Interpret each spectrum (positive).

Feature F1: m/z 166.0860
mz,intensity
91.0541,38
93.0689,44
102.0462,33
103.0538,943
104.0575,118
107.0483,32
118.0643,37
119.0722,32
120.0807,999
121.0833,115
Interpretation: Putatively Phenylalanine (C9H11NO2, [M+H]+): NC(Cc1ccccc1)C(=O)O. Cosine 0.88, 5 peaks. Retention 0.5 min.
Peak assignments: 91.0541 C7H7+ benzyl/tropylium | 93.0689 C7H9+ (C2H3NO2 lost) | 103.0538 C8H7+ (CH5NO2 lost) | 107.0483 C7H7O+ (C2H5NO lost) | 118.0643 C8H8N+ (CH4O2 lost) | 120.0807 C8H10N+ phenylalanine immonium

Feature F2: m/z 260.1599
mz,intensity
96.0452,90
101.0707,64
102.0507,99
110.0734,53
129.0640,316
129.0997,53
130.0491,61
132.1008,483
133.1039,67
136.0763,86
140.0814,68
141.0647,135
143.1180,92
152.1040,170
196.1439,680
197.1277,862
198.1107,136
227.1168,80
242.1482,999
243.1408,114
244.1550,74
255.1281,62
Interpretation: Likely formula C11H21N3O4 ([M+H]+, ion C11H22N3O4+). Retention 0.6 min.
Possible structures for C11H21N3O4 [M+H]+ (probability): Gln-Leu, CC(C)CC(NC(=O)C(N)CCC(N)=O)C(=O)O, p=8% | Gln-Ile, CCC(C)C(NC(=O)C(N)CCC(N)=O)C(=O)O, p=4% | other, p=88%
Peak assignments: 96.0452 C5H6NO+ (C6H16N2O3 lost) | 101.0707 C4H9N2O+ (C7H13NO3 lost) | 130.0491 C5H8NO3+ (C6H14N2O lost) | 132.1008 C6H14NO2+ (C5H8N2O2 lost) | 136.0763 C8H10NO+ (C3H12N2O3 lost) | 140.0814 C6H10N3O+ (C5H12O3 lost) | 141.0647 C6H9N2O2+ (C5H13NO2 lost) | 143.1180 C7H15N2O+ (C4H7NO3 lost) | 196.1439 C10H18N3O+ (CH2O2 + H2O lost) | 197.1277 C10H17N2O2+ (CH5NO2 lost) | 198.1107 C10H16NO3+ (CH6N2O lost) | 242.1482 C11H20N3O3+ (H2O lost)

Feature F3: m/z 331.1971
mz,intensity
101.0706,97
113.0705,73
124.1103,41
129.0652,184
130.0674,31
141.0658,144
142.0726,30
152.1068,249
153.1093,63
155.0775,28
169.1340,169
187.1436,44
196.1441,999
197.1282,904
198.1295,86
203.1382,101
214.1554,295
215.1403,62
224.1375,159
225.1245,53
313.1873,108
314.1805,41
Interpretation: Likely formula C14H26N4O5 ([M+H]+, ion C14H27N4O5+). Retention 0.6 min.
Possible structures for C14H26N4O5 [M+H]+ (probability): Gln-Leu-Ala, CC(C)CC(NC(=O)C(N)CCC(N)=O)C(=O)NC(C)C(=O)O, p=45% | Gln-Ile-Ala, CCC(C)C(NC(=O)C(N)CCC(N)=O)C(=O)NC(C)C(=O)O, p=11% | other, p=44%
Peak assignments: 101.0706 C4H9N2O+ | 113.0705 C5H9N2O+ | 129.0652 C5H9N2O2+ | 141.0658 C6H9N2O2+ (C8H18N2O3 lost) | 152.1068 C9H14NO+ (C5H13N3O4 lost) | 169.1340 C9H17N2O+ (C5H10N2O4 lost) | 187.1436 C9H19N2O2+ (C5H8N2O3 lost) | 196.1441 C10H18N3O+ (C4H9NO4 lost) | 197.1282 C10H17N2O2+ (C4H10N2O3 lost) | 203.1382 C9H19N2O3+ (C5H8N2O2 lost) | 224.1375 C11H18N3O2+ (C3H9NO3 lost) | 313.1873 C14H25N4O4+ (H2O lost)

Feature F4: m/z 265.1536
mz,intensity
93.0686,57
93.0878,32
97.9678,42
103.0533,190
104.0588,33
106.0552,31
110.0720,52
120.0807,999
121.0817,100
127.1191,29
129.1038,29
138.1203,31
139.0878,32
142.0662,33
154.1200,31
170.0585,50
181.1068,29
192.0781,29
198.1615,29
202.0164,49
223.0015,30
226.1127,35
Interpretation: Likely formula C14H20N2O3 ([M+H]+, ion C14H21N2O3+). Retention 1.4 min.
Possible structures for C14H20N2O3 [M+H]+ (probability): Phenylalanylvaline, CC(C)C(NC(=O)C(N)Cc1ccccc1)C(=O)O, p=9% | CC(C)(C)OC(=O)NC(Cc1ccccc1)C(N)=O, p=3% | other, p=88%
Peak assignments: 93.0686 C7H9+ (C7H12N2O3 lost) | 103.0533 C8H7+ (C6H14N2O3 lost) | 120.0807 C8H10N+ (C6H11NO3 lost) | 170.0585 C11H8NO+ (C3H13NO2 lost)

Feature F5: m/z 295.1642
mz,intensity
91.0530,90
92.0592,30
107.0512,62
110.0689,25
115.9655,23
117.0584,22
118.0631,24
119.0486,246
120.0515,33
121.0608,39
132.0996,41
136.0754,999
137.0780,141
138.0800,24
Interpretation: H-Tyr-Leu-OH, CC(C)CC(NC(=O)C(N)Cc1ccc(O)cc1)C(=O)O or a close isomer (C15H22N2O4, [M+H]+). Class: Carboxylic acids and derivatives. Retention 2.1 min.
Possible structures for C15H22N2O4 [M+H]+ (probability): H-Tyr-Leu-OH, CC(C)CC(NC(=O)C(N)Cc1ccc(O)cc1)C(=O)O, p=39% | H-Tyr-Ile-OH, CCC(C)C(NC(=O)C(N)Cc1ccc(O)cc1)C(=O)O, p=9% | other, p=52%
Peak assignments: 91.0530 C7H7+ | 119.0486 C8H7O+ (C7H16N2O3 lost) | 136.0754 C8H10NO+ (C7H13NO3 lost)

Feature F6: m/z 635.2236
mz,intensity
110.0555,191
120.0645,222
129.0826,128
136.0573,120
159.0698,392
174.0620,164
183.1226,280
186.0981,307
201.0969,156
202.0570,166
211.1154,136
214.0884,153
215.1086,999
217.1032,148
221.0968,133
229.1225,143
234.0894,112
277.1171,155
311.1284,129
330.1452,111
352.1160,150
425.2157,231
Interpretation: Formula C32H32F2N6O4S ([M+H]+), rings plus double bonds: 19. No structure assigned. Retention 2.7 min.
Peak assignments: 120.0645 C4H10NO3+ | 129.0826 C6H10FN2+ | 136.0573 C5H8F2NO+ | 159.0698 C5H11N4S+ | 183.1226 C8H15N4O+

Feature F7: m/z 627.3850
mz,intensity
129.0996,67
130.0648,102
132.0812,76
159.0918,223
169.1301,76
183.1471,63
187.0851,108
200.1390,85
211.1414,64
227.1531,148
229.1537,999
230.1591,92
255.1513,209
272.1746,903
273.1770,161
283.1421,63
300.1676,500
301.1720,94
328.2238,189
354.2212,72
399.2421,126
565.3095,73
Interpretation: Likely formula C33H50N6O6 ([M+H]+, ion C33H51N6O6+). Class: Polypeptides. Retention 3.1 min.
Peak assignments: 130.0648 C9H8N+ | 132.0812 C9H10N+ | 159.0918 C10H11N2+ | 187.0851 C11H11N2O+ | 200.1390 C9H18N3O2+ | 227.1531 C15H19N2+ | 229.1537 C11H21N2O3+ | 272.1746 C16H22N3O+ | 283.1421 C17H19N2O2+ | 565.3095 C30H41N6O5+ (C3H10O lost)

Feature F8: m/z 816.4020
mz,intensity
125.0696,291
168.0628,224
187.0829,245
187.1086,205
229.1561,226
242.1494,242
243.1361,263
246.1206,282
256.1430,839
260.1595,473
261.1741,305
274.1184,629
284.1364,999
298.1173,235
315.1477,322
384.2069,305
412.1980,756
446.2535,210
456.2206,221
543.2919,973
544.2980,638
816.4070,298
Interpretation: Likely formula C41H53N9O9 ([M+H]+, ion C41H54N9O9+). Class: Polypeptides. Retention 3.1 min.
Peak assignments: 125.0696 C6H9N2O+ | 187.0829 C6H11N4O3+ | 187.1086 C11H13N3+• | 229.1561 C14H19N3+• | 242.1494 C11H20N3O3+ | 256.1430 C15H18N3O+ | 274.1184 C14H16N3O3+ | 298.1173 C16H16N3O3+ | 816.4070 C41H54N9O9+ precursor

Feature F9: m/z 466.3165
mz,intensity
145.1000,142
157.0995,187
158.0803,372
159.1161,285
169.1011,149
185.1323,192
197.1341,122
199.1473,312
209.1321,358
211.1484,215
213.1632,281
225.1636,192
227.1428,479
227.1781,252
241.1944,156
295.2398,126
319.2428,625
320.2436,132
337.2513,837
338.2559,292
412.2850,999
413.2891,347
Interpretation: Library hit: glycocholic acid; C26H43NO6; [M+H]+; CC(CCC(O)=NCC(=O)O)C1CCC2C3C(O)CC4CC(O)CCC4(C)C3CC(O)C12C. No standard was run, so an isomer is possible. Retention 3.6 min.
Peak assignments: 145.1000 C11H13+ | 157.0995 C12H13+ | 158.0803 C7H12NO3+ | 159.1161 C12H15+ | 169.1011 C13H13+ | 185.1323 C14H17+ | 199.1473 C15H19+ | 209.1321 C16H17+ | 211.1484 C16H19+ | 213.1632 C16H21+ | 225.1636 C17H21+ | 227.1428 C16H19O+ | 227.1781 C17H23+ | 241.1944 C18H25+ | 319.2428 C24H31+ (C2H13NO6 lost) | 337.2513 C24H33O+ (C2H11NO5 lost) | 412.2850 C26H38NO3+ (3 H2O lost)

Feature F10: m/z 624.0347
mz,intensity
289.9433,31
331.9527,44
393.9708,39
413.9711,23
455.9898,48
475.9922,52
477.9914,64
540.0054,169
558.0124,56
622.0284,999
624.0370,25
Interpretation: Unknown. Retention 3.9 min.

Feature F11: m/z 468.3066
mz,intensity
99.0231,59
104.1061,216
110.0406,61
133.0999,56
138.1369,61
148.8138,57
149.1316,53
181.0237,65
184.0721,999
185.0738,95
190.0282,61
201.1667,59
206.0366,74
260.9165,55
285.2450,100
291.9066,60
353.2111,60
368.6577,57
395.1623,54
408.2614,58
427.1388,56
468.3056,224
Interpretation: Level 3: LPC 14:0 | C22H46NO7P | [M+H]+. Branching and the place of the chain on the backbone are not determined. Retention 5.2 min.
Peak assignments: 104.1061 C5H14NO+ | 133.0999 C10H13+ | 149.1316 C11H17+ | 184.0721 C5H15NO4P+ | 285.2450 C20H31N+• | 468.3056 C22H47NO7P+ precursor

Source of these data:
Organism or sample type: Homo sapiens
Acquired on: maXis
Preparation in this study: C18 reversed-phase LC-MS/MS, positive polarity, maXis instrument.
Method: C18 LC-MS/MS, positive mode, maXis
Material: stool
Clinical group: inflammatory bowel disease
Title: IBD Biobank Stool Samples - C18-LC-MS/MS Positive Polarity
